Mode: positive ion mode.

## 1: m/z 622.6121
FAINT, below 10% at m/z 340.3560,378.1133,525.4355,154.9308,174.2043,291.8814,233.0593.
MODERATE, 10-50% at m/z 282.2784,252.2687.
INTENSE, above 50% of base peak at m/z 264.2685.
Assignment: Fragments are those of a ceramide. Mass fits Cer 18:1;O2/22:0, C40H79NO3, as [M+H]+. RT = 63.6 min.
Fragment ions: 282.2784 C18H36NO+; 264.2685 C18H34N+; 252.2687 C17H34N+

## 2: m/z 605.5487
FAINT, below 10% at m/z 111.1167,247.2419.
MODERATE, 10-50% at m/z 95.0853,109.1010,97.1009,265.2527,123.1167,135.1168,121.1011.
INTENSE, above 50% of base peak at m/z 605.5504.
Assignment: Composition C39H73O4+; not identified further. Likely class: Glycerolipids. RT = 63.3 min.
Fragment ions: 605.5504 C39H73O4+ (precursor); 265.2527 C18H33O+; 247.2419 C18H31+; 135.1168 C10H15+; 123.1167 C9H15+; 121.1011 C9H13+; 111.1167 C8H15+; 109.1010 C8H13+; 97.1009 C7H13+; 95.0853 C7H11+

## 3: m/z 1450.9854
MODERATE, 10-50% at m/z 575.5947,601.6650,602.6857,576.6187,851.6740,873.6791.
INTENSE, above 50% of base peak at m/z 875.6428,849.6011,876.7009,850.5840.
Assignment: No confident match or formula. RT = 65.5 min

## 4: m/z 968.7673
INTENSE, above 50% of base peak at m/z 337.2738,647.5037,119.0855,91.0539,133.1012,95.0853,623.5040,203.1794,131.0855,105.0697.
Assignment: triacylglycerol; TG 60:12; C63H98O6; [M+NH4]+. Sum composition; the individual chains are not resolved. RT = 68.5 min.
Fragment ions: 647.5037 C43H67O4+; 623.5040 C41H67O4+; 337.2738 C21H37O3+; 203.1794 C15H23+; 133.1012 C10H13+; 131.0855 C10H11+; 119.0855 C9H11+; 105.0697 C8H9+; 95.0853 C7H11+; 91.0539 C7H7+

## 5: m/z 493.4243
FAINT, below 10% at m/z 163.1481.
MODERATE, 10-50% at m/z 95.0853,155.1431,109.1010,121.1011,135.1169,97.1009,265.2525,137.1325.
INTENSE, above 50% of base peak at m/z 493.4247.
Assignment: Composition C31H57O4+; not identified further. Likely class: Glycerolipids. RT = 68.7 min.
Fragment ions: 493.4247 C31H57O4+ (precursor); 265.2525 C18H33O+; 163.1481 C12H19+; 155.1431 C10H19O+; 137.1325 C10H17+; 135.1169 C10H15+; 121.1011 C9H13+; 109.1010 C8H13+; 97.1009 C7H13+; 95.0853 C7H11+

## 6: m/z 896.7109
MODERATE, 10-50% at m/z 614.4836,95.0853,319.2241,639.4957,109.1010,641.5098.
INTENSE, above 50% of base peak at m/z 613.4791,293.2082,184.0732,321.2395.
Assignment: Lipid: PC 44:3 (C52H98NO8P, [M+H]+). Sum composition; the individual chains are not resolved. RT = 67.2 min.
Fragment ions: 641.5098 C34H74O8P+; 639.4957 C34H72O8P+; 613.4791 C32H70O8P+; 184.0732 C5H15NO4P+; 109.1010 C8H13+; 95.0853 C7H11+

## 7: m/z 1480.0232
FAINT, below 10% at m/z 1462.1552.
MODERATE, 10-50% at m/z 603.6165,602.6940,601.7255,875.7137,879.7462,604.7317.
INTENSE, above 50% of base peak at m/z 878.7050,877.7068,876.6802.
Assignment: Not annotated. RT = 65.9 min

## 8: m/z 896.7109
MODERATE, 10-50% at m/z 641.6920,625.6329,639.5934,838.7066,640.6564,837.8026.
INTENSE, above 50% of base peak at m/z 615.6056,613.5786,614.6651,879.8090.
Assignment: Unknown. RT = 67.3 min

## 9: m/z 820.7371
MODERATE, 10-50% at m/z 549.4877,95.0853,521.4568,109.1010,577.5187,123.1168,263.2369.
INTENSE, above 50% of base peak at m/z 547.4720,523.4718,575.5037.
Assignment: Lipid: TG 48:2 (C51H94O6, [M+NH4]+). RT = 69.8 min.
Fragment ions: 577.5187 C37H69O4+; 575.5037 C37H67O4+; 549.4877 C35H65O4+; 547.4720 C35H63O4+; 523.4718 C33H63O4+; 521.4568 C33H61O4+; 263.2369 C18H31O+; 123.1168 C9H15+; 109.1010 C8H13+; 95.0853 C7H11+

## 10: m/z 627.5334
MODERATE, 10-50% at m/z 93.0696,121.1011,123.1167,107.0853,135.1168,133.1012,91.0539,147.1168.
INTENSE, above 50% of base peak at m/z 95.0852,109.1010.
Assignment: Ion C41H71O4+, likely [M+H-H2O]+ of C41H72O5; structure open. RT = 65.1 min.
Fragment ions: 147.1168 C11H15+; 135.1168 C10H15+; 133.1012 C10H13+; 123.1167 C9H15+; 121.1011 C9H13+; 109.1010 C8H13+; 107.0853 C8H11+; 95.0852 C7H11+; 93.0696 C7H9+; 91.0539 C7H7+

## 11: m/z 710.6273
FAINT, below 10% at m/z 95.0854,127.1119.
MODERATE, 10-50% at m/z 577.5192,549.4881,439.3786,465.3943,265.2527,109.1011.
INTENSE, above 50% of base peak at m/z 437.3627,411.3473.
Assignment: triacylglycerol; TG 40:1; C43H80O6; [M+NH4]+. Only the total of carbons and double bonds is known. RT = 66.2 min.
Fragment ions: 577.5192 C37H69O4+; 549.4881 C35H65O4+; 465.3943 C29H53O4+; 439.3786 C27H51O4+; 437.3627 C27H49O4+; 411.3473 C25H47O4+; 265.2527 C18H33O+; 127.1119 C8H15O+; 109.1011 C8H13+; 95.0854 C7H11+

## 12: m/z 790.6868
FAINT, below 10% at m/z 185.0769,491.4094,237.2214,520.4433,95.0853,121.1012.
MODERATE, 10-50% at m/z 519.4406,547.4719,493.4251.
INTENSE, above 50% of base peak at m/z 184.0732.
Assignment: triacylglycerol; TG 46:3; C49H88O6; [M+NH4]+. RT = 67.7 min.
Fragment ions: 547.4719 C35H63O4+; 519.4406 C33H59O4+; 493.4251 C31H57O4+; 491.4094 C31H55O4+; 237.2214 C16H29O+; 121.1012 C9H13+; 95.0853 C7H11+

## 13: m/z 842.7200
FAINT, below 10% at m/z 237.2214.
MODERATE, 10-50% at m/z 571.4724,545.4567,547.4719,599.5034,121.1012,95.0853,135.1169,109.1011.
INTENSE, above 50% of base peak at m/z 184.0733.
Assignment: triacylglycerol; TG 50:5; C53H92O6; [M+NH4]+. Sum composition; the individual chains are not resolved. RT = 68.1 min.
Fragment ions: 599.5034 C39H67O4+; 571.4724 C37H63O4+; 547.4719 C35H63O4+; 545.4567 C35H61O4+; 237.2214 C16H29O+; 135.1169 C10H15+; 121.1012 C9H13+; 109.1011 C8H13+; 95.0853 C7H11+

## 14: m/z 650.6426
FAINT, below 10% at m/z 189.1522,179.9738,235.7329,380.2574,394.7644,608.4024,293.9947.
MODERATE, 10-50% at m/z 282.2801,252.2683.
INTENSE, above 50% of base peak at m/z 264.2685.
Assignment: ceramide; Cer 18:1;O2/24:0; C42H83NO3; [M+H]+. RT = 65.4 min.
Fragment ions: 282.2801 C18H36NO+; 264.2685 C18H34N+; 252.2683 C17H34N+

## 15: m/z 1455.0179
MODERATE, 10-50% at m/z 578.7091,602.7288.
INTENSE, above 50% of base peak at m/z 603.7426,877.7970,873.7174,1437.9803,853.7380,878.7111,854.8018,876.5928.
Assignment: No annotation. RT = 67.0 min

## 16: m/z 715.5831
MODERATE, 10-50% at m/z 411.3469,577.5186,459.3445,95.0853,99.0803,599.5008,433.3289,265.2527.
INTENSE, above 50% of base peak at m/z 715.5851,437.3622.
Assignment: Ion C43H80NaO6+, likely [M+Na]+ of C43H80O6; structure open. Likely class: Glycerolipids. RT = 66.3 min.
Fragment ions: 715.5851 C43H80NaO6+ (precursor); 599.5008 C37H68NaO4+; 459.3445 C27H48NaO4+; 411.3469 C25H47O4+; 265.2527 C18H33O+; 99.0803 C6H11O+; 95.0853 C7H11+

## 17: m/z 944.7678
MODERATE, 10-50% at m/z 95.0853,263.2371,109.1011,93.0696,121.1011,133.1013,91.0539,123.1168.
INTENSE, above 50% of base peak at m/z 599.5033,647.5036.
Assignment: Level 3: TG 58:10 | C61H98O6 | [M+NH4]+. RT = 68.7 min.
Fragment ions: 647.5036 C43H67O4+; 599.5033 C39H67O4+; 263.2371 C18H31O+; 133.1013 C10H13+; 123.1168 C9H15+; 121.1011 C9H13+; 109.1011 C8H13+; 95.0853 C7H11+; 93.0696 C7H9+; 91.0539 C7H7+

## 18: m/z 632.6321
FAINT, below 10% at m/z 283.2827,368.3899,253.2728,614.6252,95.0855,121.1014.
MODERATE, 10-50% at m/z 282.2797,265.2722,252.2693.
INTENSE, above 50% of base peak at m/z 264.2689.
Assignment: Lipid: Cer 18:1;O2/24:0 (C42H83NO3, [M+H-H2O]+). RT = 65.4 min.
Fragment ions: 282.2797 C18H36NO+; 264.2689 C18H34N+; 252.2693 C17H34N+

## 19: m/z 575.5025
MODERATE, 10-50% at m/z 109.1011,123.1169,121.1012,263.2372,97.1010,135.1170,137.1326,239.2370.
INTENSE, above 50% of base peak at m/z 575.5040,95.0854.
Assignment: Composition C37H67O4+; not identified further. Likely class: Glycerolipids. RT = 69.4 min.
Fragment ions: 575.5040 C37H67O4+ (precursor); 263.2372 C18H31O+; 239.2370 C16H31O+; 137.1326 C10H17+; 135.1170 C10H15+; 123.1169 C9H15+; 121.1012 C9H13+; 109.1011 C8H13+; 97.1010 C7H13+; 95.0854 C7H11+

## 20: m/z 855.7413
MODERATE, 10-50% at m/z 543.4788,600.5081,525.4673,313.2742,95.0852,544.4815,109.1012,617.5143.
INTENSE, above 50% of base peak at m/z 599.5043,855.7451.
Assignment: Ion C55H99O6+, likely [M+H]+ of C55H98O6; structure open. RT = 69.9 min.
Fragment ions: 855.7451 C55H99O6+ (precursor); 617.5143 C39H69O5+; 599.5043 C39H67O4+; 543.4788 C36H63O3+; 525.4673 C36H61O2+; 313.2742 C19H37O3+; 109.1012 C8H13+; 95.0852 C7H11+

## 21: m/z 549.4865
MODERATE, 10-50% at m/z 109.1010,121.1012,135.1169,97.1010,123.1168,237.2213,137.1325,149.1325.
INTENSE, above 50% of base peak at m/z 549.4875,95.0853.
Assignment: Ion C35H65O4+, likely [M+H-H2O]+ of C35H66O5; structure open. Likely class: Glycerolipids. RT = 69.5 min.
Fragment ions: 549.4875 C35H65O4+ (precursor); 237.2213 C16H29O+; 149.1325 C11H17+; 137.1325 C10H17+; 135.1169 C10H15+; 123.1168 C9H15+; 121.1012 C9H13+; 109.1010 C8H13+; 97.1010 C7H13+; 95.0853 C7H11+

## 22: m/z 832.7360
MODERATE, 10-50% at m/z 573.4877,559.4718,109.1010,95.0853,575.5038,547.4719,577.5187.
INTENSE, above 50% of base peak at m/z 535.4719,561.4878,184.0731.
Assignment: Level 3: TG 49:3 | C52H94O6 | [M+NH4]+. RT = 69.4 min.
Fragment ions: 577.5187 C37H69O4+; 575.5038 C37H67O4+; 573.4877 C37H65O4+; 561.4878 C36H65O4+; 559.4718 C36H63O4+; 547.4719 C35H63O4+; 535.4719 C34H63O4+; 109.1010 C8H13+; 95.0853 C7H11+

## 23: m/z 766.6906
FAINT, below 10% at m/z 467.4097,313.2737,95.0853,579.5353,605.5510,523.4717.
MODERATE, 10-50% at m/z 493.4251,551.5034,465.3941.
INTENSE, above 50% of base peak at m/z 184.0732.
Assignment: Level 3: TG 44:1 | C47H88O6 | [M+NH4]+. RT = 68.8 min.
Fragment ions: 605.5510 C39H73O4+; 579.5353 C37H71O4+; 551.5034 C35H67O4+; 523.4717 C33H63O4+; 493.4251 C31H57O4+; 467.4097 C29H55O4+; 465.3941 C29H53O4+; 313.2737 C19H37O3+; 95.0853 C7H11+

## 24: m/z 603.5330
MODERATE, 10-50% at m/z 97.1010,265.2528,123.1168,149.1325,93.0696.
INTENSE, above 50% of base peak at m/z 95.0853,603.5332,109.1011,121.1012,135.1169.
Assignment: Composition C39H71O4+; not identified further. Likely class: Glycerolipids. RT = 66.6 min.
Fragment ions: 603.5332 C39H71O4+ (precursor); 265.2528 C18H33O+; 149.1325 C11H17+; 135.1169 C10H15+; 123.1168 C9H15+; 121.1012 C9H13+; 109.1011 C8H13+; 97.1010 C7H13+; 95.0853 C7H11+; 93.0696 C7H9+

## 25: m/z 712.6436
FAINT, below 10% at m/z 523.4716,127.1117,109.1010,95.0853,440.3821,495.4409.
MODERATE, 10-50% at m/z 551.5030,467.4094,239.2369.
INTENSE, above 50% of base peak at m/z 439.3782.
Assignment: Lipid: TG 40:0 (C43H82O6, [M+NH4]+). Sum composition; the individual chains are not resolved. RT = 67.4 min.
Fragment ions: 551.5030 C35H67O4+; 523.4716 C33H63O4+; 495.4409 C31H59O4+; 467.4094 C29H55O4+; 439.3782 C27H51O4+; 239.2369 C16H31O+; 127.1117 C8H15O+; 109.1010 C8H13+; 95.0853 C7H11+

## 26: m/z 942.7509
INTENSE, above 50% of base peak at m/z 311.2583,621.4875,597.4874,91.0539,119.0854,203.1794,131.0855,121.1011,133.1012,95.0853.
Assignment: Level 3: TG 58:11 | C61H96O6 | [M+NH4]+. RT = 68.4 min.
Fragment ions: 621.4875 C41H65O4+; 597.4874 C39H65O4+; 311.2583 C19H35O3+; 203.1794 C15H23+; 133.1012 C10H13+; 131.0855 C10H11+; 121.1011 C9H13+; 119.0854 C9H11+; 95.0853 C7H11+; 91.0539 C7H7+

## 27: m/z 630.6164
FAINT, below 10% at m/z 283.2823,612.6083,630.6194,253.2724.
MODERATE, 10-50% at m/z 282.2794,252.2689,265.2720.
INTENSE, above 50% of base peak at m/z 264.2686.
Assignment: Composition C42H80NO2+; not identified further. Likely class: Sphingolipids. RT = 63.5 min.
Fragment ions: 630.6194 C42H80NO2+ (precursor); 282.2794 C18H36NO+; 264.2686 C18H34N+; 252.2689 C17H34N+

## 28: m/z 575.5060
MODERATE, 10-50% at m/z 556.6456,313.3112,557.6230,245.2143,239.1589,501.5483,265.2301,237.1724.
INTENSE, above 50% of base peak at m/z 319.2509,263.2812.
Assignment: No confident match or formula. RT = 65.2 min

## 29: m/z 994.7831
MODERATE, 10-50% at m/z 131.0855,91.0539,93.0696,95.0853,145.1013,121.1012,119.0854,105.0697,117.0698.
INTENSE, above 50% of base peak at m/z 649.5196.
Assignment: Level 3: TG 62:13 | C65H100O6 | [M+NH4]+. RT = 69.0 min.
Fragment ions: 649.5196 C43H69O4+; 145.1013 C11H13+; 131.0855 C10H11+; 121.1012 C9H13+; 119.0854 C9H11+; 117.0698 C9H9+; 105.0697 C8H9+; 95.0853 C7H11+; 93.0696 C7H9+; 91.0539 C7H7+

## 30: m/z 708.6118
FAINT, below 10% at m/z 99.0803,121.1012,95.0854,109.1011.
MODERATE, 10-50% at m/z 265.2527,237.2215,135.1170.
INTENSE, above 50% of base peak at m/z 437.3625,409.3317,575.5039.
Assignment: Level 3: TG 40:2 | C43H78O6 | [M+NH4]+. RT = 64.9 min.
Fragment ions: 575.5039 C37H67O4+; 437.3625 C27H49O4+; 409.3317 C25H45O4+; 265.2527 C18H33O+; 237.2215 C16H29O+; 135.1170 C10H15+; 121.1012 C9H13+; 109.1011 C8H13+; 99.0803 C6H11O+; 95.0854 C7H11+

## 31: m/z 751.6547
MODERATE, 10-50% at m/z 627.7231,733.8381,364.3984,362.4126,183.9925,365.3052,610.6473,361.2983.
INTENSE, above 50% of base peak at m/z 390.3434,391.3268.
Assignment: Composition C45H87N2O6+; not identified further. This ion alone may not settle the call. RT = 66.3 min.
Fragment ions: 610.6473 C40H84NO2+; 365.3052 C23H41O3+; 361.2983 C23H39NO2+•

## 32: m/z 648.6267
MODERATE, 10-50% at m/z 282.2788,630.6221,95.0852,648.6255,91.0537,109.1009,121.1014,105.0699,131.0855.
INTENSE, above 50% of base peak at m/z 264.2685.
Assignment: Lipid: Cer 18:1;O2/24:1 (C42H81NO3, [M+H]+). RT = 63.5 min.
Fragment ions: 648.6255 C42H82NO3+ (precursor); 282.2788 C18H36NO+; 264.2685 C18H34N+; 131.0855 C10H11+; 121.1014 C9H13+; 109.1009 C8H13+; 105.0699 C8H9+; 95.0852 C7H11+; 91.0537 C7H7+

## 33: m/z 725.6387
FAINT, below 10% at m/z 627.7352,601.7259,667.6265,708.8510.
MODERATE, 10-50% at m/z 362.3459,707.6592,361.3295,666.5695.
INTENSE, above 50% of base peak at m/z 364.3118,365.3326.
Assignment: Composition C43H85N2O6+; not identified further. This ion alone may not settle the call. RT = 66.2 min.
Fragment ions: 667.6265 C42H83O5+ (CH2N2O lost); 666.5695 C40H76NO6+ (C3H9N lost); 364.3118 C27H40+•; 361.3295 C21H45O4+

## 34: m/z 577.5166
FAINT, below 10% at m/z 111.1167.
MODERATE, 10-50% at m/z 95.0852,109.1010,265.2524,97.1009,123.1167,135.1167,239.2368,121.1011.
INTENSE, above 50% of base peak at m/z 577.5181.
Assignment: Composition C37H69O4+; not identified further. Likely class: Glycerolipids. RT = 67.4 min.
Fragment ions: 577.5181 C37H69O4+ (precursor); 265.2524 C18H33O+; 239.2368 C16H31O+; 135.1167 C10H15+; 123.1167 C9H15+; 121.1011 C9H13+; 111.1167 C8H15+; 109.1010 C8H13+; 97.1009 C7H13+; 95.0852 C7H11+

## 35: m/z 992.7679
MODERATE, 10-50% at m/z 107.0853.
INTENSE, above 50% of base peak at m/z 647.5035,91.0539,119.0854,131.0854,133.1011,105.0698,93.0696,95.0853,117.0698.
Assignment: Lipid: TG 62:14 (C65H98O6, [M+NH4]+). RT = 68.3 min.
Fragment ions: 647.5035 C43H67O4+; 133.1011 C10H13+; 131.0854 C10H11+; 119.0854 C9H11+; 117.0698 C9H9+; 107.0853 C8H11+; 105.0698 C8H9+; 95.0853 C7H11+; 93.0696 C7H9+; 91.0539 C7H7+

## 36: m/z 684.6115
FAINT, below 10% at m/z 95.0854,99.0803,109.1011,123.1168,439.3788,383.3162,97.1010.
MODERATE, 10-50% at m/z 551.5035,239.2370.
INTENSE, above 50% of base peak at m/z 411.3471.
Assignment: [M+NH4]+ of TG 38:0, C41H78O6 (rule-based lipid annotation). RT = 66.2 min.
Fragment ions: 551.5035 C35H67O4+; 411.3471 C25H47O4+; 239.2370 C16H31O+; 109.1011 C8H13+; 99.0803 C6H11O+; 95.0854 C7H11+

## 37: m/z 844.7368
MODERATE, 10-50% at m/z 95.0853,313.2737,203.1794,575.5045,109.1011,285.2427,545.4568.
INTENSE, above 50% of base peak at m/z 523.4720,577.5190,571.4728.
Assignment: Level 3: TG 50:4 | C53H94O6 | [M+NH4]+. RT = 69.5 min.
Fragment ions: 577.5190 C37H69O4+; 575.5045 C37H67O4+; 571.4728 C37H63O4+; 545.4568 C35H61O4+; 523.4720 C33H63O4+; 313.2737 C19H37O3+; 285.2427 C17H33O3+; 203.1794 C15H23+; 109.1011 C8H13+; 95.0853 C7H11+

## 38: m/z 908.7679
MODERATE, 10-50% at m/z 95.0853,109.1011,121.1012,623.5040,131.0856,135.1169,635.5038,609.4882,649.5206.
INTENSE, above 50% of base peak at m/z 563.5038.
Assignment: Lipid: TG 55:7 (C58H98O6, [M+NH4]+). RT = 69.8 min.
Fragment ions: 649.5206 C43H69O4+; 635.5038 C42H67O4+; 623.5040 C41H67O4+; 609.4882 C40H65O4+; 563.5038 C36H67O4+; 135.1169 C10H15+; 131.0856 C10H11+; 121.1012 C9H13+; 109.1011 C8H13+; 95.0853 C7H11+

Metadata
Sample origin: Papio anubis
Instrument: LTQ Orbitrap Velos (Thermo Scientific)
Study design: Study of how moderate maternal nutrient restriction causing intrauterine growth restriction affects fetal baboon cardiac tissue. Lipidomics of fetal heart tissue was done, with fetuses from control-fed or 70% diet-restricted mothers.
Material: fetal cardiac tissue
Study: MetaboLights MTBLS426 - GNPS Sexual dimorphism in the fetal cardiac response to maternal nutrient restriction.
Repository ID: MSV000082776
